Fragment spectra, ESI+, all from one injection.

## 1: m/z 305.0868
- over 50%: 143.0334 [C6H7O4+]
- 5 to 20%: 85.0279 [C4H5O2+] / 97.0279 [C5H5O2+] / 114.0545 / 125.0228 [C6H5O3+] / 126.0306 / 186.0757
- up to 5%: 81.0330 / 109.0279 / 127.0385 / 142.0857 / 158.0806
-> C12H17O9+; most likely C12H16O9 as [M+H]+. No structure assigned. Estimated probability 0.97. Retention 1.9 min.
Possible structures for C12H16O9 [M+H]+ (probability): O=c1cc(COC2OC(CO)C(O)C(O)C2O)occ1O (45%); O=c1cc(CO)occ1OC1OC(CO)C(O)C(O)C1O (4%); other (51%)

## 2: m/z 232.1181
- over 50%: 84.0803 [C5H10N+] / 172.0964 [C8H14NO3+ (C2H4O2 lost)]
- 20 to 50%: 142.0857 [C7H12NO2+ (C3H6O3 lost)] / 232.1179 [precursor]
- 5 to 20%: 84.0439 [C4H6NO+] / 100.0388 [C4H6NO2+] / 101.0227 [C4H5O3+] / 102.0542 [C4H8NO2+] / 104.1070 [C5H14NO+] / 126.0912 [C7H12NO+] / 128.0335 [C5H6NO3+] / 140.0340 / 172.0601 [C7H10NO4+ (C3H8O lost)]
-> C10H18NO5+; most likely C10H17NO5 as [M+H]+. No structure assigned. Estimated probability 0.83. Retention 1.8 min.

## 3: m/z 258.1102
- over 50%: 104.1066 [C5H14NO+] / 124.9995 [C2H6O4P+]
- 20 to 50%: 86.0960 [C5H12N+] / 184.0733 [C5H15NO4P+ (C3H6O2 lost)]
- up to 5%: 98.9838 [H4O4P+]
-> Neutral formula C8H20NO6P ([M+H]+); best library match Glycero-3-phosphocholine, SMILES C[N+](C)(C)CCOP(=O)([O-])OCC(O)CO. Retention 1.7 min.

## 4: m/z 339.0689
- over 50%: 321.0579 [C13H14NaO8+ (H2O lost)]
- 20 to 50%: 159.0047 [C7H4NaO3+]
- 5 to 20%: 177.0541 [C10H9O3+] / 185.0417 [C6H10NaO5+]
- up to 5%: 145.0278 / 321.0145 / 321.1023
-> C13H16NaO9+; most likely C13H16O9 as [M+Na]+. No structure assigned. Estimated probability 0.99. Retention 2.0 min.

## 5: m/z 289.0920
- over 50%: 81.0330 [C5H5O+] / 97.0278 [C5H5O2+] / 109.0278 [C6H5O2+] / 127.0383 [C6H7O3+]
- 20 to 50%: 85.0279 [C4H5O2+] / 95.0487 [C6H7O+] / 96.0801 / 99.0435 [C5H7O2+] / 111.0435 [C6H7O2+] / 123.0434 [C7H7O2+] / 135.0434 [C8H7O2+] / 139.0384 [C7H7O3+] / 151.0385 [C8H7O3+] / 223.0592 [C11H11O5+ (CH6O3 lost)] / 225.1229
- 5 to 20%: 107.0486 [C7H7O+] / 142.0855 / 153.0540 [C8H9O3+] / 163.0385 [C9H7O3+] / 181.0490 [C9H9O4+] / 193.0490 [C10H9O4+ (C2H8O4 lost)] / 199.0593 [C9H11O5+ (C3H6O3 lost)]
-> Composition C12H17O8+; not identified further. Estimated probability 0.99. Retention 1.7 min.

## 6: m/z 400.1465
- over 50%: 136.0616 [C5H6N5+] / 268.1039 [C10H14N5O4+]
- 5 to 20%: 178.0721 [C7H8N5O+] / 232.0827 [C10H10N5O2+] / 250.0934 [C10H12N5O3+]
- up to 5%: 208.0827 [C8H10N5O2+]
-> C15H22N5O8+; most likely C15H21N5O8 as [M+H]+. No structure assigned. Estimated probability 0.99. Retention 1.9 min.
Possible structures for C15H21N5O8 [M+H]+ (probability): OCC1OC(Nc2ncnc3c2ncn3C2OC(CO)C(O)C2O)C(O)C1O (8%); Nc1ncnc2c1ncn2C1OC(COC2OC(CO)C(O)C2O)C(O)C1O (4%); other (88%)

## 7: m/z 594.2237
- over 50%: 85.0279 [C4H5O2+] / 127.0384 [C6H7O3+] / 145.0490 [C6H9O4+]
- 20 to 50%: 90.0544 / 97.0279 [C5H5O2+]
- 5 to 20%: 99.0437 [C5H7O2+] / 163.0591 [C6H11O5+] / 223.0595 [C11H11O5+]
- up to 5%: 109.0281 [C6H5O2+] / 148.0602 / 468.9740
-> Composition C21H40NO18+; not identified further. Estimated probability 0.93. Retention 1.7 min.

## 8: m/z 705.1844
- over 50%: 543.1320 [C23H27O15+] / 705.1850 [precursor]
- 20 to 50%: 381.0792 [C17H17O10+]
- 5 to 20%: 363.0681 [C15H16NaO9+] / 525.1223 / 543.2271
- up to 5%: 132.9101 / 263.2819 / 537.8711
-> C27H38NaO20+; most likely C27H38O20 as [M+Na]+. No structure assigned. Estimated probability 0.96. Retention 1.7 min.

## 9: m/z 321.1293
- over 50%: 141.0654 [C6H9N2O2+]
- 20 to 50%: 111.0548 [C5H7N2O+] / 123.0549 [C6H7N2O+] / 159.0758 [C6H11N2O3+]
- 5 to 20%: 85.0282 [C4H5O2+] / 122.9239
- up to 5%: 85.0227 / 95.0597 [C5H7N2+] / 127.0387 / 319.0875
-> C12H21N2O8+; most likely C12H20N2O8 as [M+H]+. No structure assigned. Estimated probability 0.98. Retention 1.6 min.

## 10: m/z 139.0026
- over 50%: 111.0072 [C5H3O3+ (CO lost)]
- 5 to 20%: 93.0443 / 95.0486 / 111.0437 / 121.0392
- up to 5%: 96.0440 / 112.0393 / 121.0300 / 134.8689
-> Composition C6H3O4+; not identified further. Estimated probability 0.98. Retention 2.0 min.

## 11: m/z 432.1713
- over 50%: 90.0545 [C3H8NO2+]
- 20 to 50%: 127.0384 [C6H7O3+]
- 5 to 20%: 85.0279 [C4H5O2+] / 97.0278 [C5H5O2+] / 145.0490 [C6H9O4+]
- up to 5%: 99.0436
-> Composition C15H30NO13+; not identified further. Another ion of the same compound would help confirm this. Estimated probability 0.95. Retention 1.7 min.

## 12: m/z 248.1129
- over 50%: 85.0279 [C4H5O2+]
- 20 to 50%: 144.1014 [C7H14NO2+]
- 5 to 20%: 103.0384 [C4H7O3+] / 128.0336 [C5H6NO3+] / 157.0063 / 216.0795 / 248.1122 [precursor]
- up to 5%: 87.0437 / 100.0751 / 102.0908 / 129.0776 / 138.0545 / 156.0649 / 198.0690 / 204.1226
-> CAR 3:1;O2, C10H17NO6, [M+H]+; acylcarnitine by its class-specific fragments. Retention 1.8 min.

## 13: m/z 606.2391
- over 50%: 165.0542 [C9H9O3+]
- 20 to 50%: 136.0752 [C8H10NO+] / 182.0808 [C9H12NO3+]
- 5 to 20%: 123.0435 [C7H7O2+] / 131.0697 [C6H11O3+]
- up to 5%: 119.0486 / 121.0642 / 147.0436 [C9H7O2+]
-> Tentative composition C26H40NO15+. Estimated probability 0.79. Retention 1.9 min.

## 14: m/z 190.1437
- over 50%: 84.0439 [C4H6NO+]
- 20 to 50%: 128.0701 [C6H10NO2+ (C3H10O lost)]
- 5 to 20%: 86.0597 [C4H8NO+] / 114.0542 / 130.0496 / 132.0650 [C5H10NO3+ (C4H10 lost)] / 145.1410 / 174.0758
- up to 5%: 85.0278 / 86.0676 / 98.0598 / 101.0425 / 102.0543 / 127.0859 / 156.0647
-> Composition C9H20NO3+; not identified further. Likely class: Carboxylic acids and derivatives. Estimated probability 0.94. Retention 1.8 min.
Possible structures for C9H19NO3 [M+H]+ (probability): CCCC(C)NC(C(=O)O)C(C)O (28%); other (72%)

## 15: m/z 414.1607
- over 50%: 90.0543 [C3H8NO2+]
- 20 to 50%: 130.0856 [C6H12NO2+] / 169.0602
- 5 to 20%: 84.0801 [C5H10N+] / 85.0278 [C4H5O2+] / 116.0702 [C5H10NO2+] / 127.0384 [C6H7O3+] / 143.1538 / 145.0487 [C6H9O4+] / 185.9608 / 187.1070 / 189.1585 / 226.0825 [C11H14O5+•] / 233.9800 / 275.9914 / 294.0037
- up to 5%: 97.0279 [C5H5O2+] / 125.0646 / 158.8040 / 173.9604 / 215.9711 / 227.9700
-> C15H28NO12+; most likely C15H27NO12 as [M+H]+. No structure assigned. Estimated probability 0.95. Retention 1.7 min.

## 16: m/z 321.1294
- over 50%: 186.0760 [C8H12NO4+]
- 20 to 50%: 130.0495 [C5H8NO3+] / 158.0809 [C7H12NO3+]
- 5 to 20%: 102.0545 [C4H8NO2+] / 114.0546 [C5H8NO2+] / 142.0859 [C7H12NO2+] / 146.0810 [C6H12NO3+] / 169.0973 [C8H13N2O2+] / 172.0965 [C8H14NO3+] / 202.0695 [C8H12NO5+] / 204.0867 [C8H14NO5+]
- up to 5%: 86.0600 / 88.0391 [C3H6NO2+] / 132.0654 [C5H10NO3+] / 132.1012 / 140.0695 / 160.0962 [C7H14NO3+] / 163.1541 / 200.0789 / 200.1147 / 269.1965 / 294.9713
-> C12H21N2O8+; most likely C12H20N2O8 as [M+H]+. No structure assigned. Likely class: Carboxylic acids and derivatives. Estimated probability 0.98. Retention 1.9 min.
Possible structures for C12H20N2O8 [M+H]+ (probability): 3-epi-3-hydroxy-2'-deoxymugineic acid, O=C(O)C(O)CCNC(CCN1CC(O)C1C(=O)O)C(=O)O (15%); other (85%)

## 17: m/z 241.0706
- over 50%: 97.0279 [C5H5O2+]
- 5 to 20%: 81.0330 [C5H5O+] / 85.0280 [C4H5O2+] / 137.0228 [C7H5O3+] / 163.0386 [C9H7O3+ (C2H6O3 lost)] / 241.0703 [precursor]
- up to 5%: 83.0481 / 91.0538 / 95.0488 [C6H7O+] / 107.0490 / 109.0275 / 111.0434 / 113.0226 / 123.0442 / 127.0382 / 135.0431 [C8H7O2+] / 138.0307 / 139.0389 [C7H7O3+] / 151.0381 [C8H7O3+ (C3H6O3 lost)]
-> Composition C11H13O6+; not identified further. Estimated probability 0.99. Retention 1.7 min.

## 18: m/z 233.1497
- over 50%: 86.0959 [C5H12N+]
- 20 to 50%: 128.0701 [C6H10NO2+]
- 5 to 20%: 84.0439 [C4H6NO+] / 85.0279 [C4H5O2+] / 86.0596 [C4H8NO+] / 88.0388 [C3H6NO2+] / 102.0544 [C4H8NO2+] / 114.0544 [C5H8NO2+] / 120.0648 [C4H10NO3+] / 130.0492 [C5H8NO3+] / 174.0757 [C7H12NO4+ (C3H9N lost)]
- up to 5%: 82.0645 / 86.0314 / 96.0438 / 112.0861 / 127.0864 / 138.0655 / 141.0658 / 142.0500 / 142.0860 / 146.0806 / 152.0702
-> C10H21N2O4+; most likely C10H20N2O4 as [M+H]+. No structure assigned. Estimated probability 0.99. Retention 1.9 min.

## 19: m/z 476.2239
- over 50%: 171.1124 [C8H15N2O2+] / 213.1231 [C10H17N2O3+]
- 20 to 50%: 199.1074 [C9H15N2O3+]
- 5 to 20%: 86.0959 [C5H12N+] / 116.0702 [C5H10NO2+] / 155.0810 [C7H11N2O2+] / 169.0969 [C8H13N2O2+] / 197.0913 [C9H13N2O3+] / 228.0864 [C10H14NO5+] / 253.1184 / 314.1714 [C16H26O6+•]
- up to 5%: 132.1011 / 136.0752 / 153.1017 [C8H13N2O+] / 165.0545 [C9H9O3+] / 195.1126 / 205.0978 / 213.0881 / 215.1397 / 216.1142 / 347.1342 / 424.8464
-> C20H34N3O10+; most likely C20H33N3O10 as [M+H]+. No structure assigned. Estimated probability 0.98. Retention 1.9 min.
Possible structures for C20H33N3O10 [M+H]+ (probability): CC(OC1OC(CO)C(O)C(O)C1O)C(N)C(=O)N1CCCC1C(=O)N1CCCC1C(=O)O (in silico) (16%); other (84%)

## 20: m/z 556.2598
- over 50%: 86.0960 [C5H12N+] / 132.1014 [C6H14NO2+]
- 20 to 50%: 131.0698 [C6H11O3+]
- up to 5%: 85.0280 / 113.0592 / 127.0384 / 136.0614 / 145.0491
-> Tentative composition C23H42NO14+. Estimated probability 0.81. Retention 1.9 min.

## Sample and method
Sample origin: Sorghum bicolor
Acquired on: Orbitrap Fusion
Preparation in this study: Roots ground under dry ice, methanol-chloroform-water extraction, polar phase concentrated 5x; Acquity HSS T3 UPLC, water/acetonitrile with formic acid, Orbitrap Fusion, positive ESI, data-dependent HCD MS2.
Material: root
Method: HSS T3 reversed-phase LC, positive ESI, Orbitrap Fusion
Strain: accession PI29
Title: Sorghum Root Metabolomics
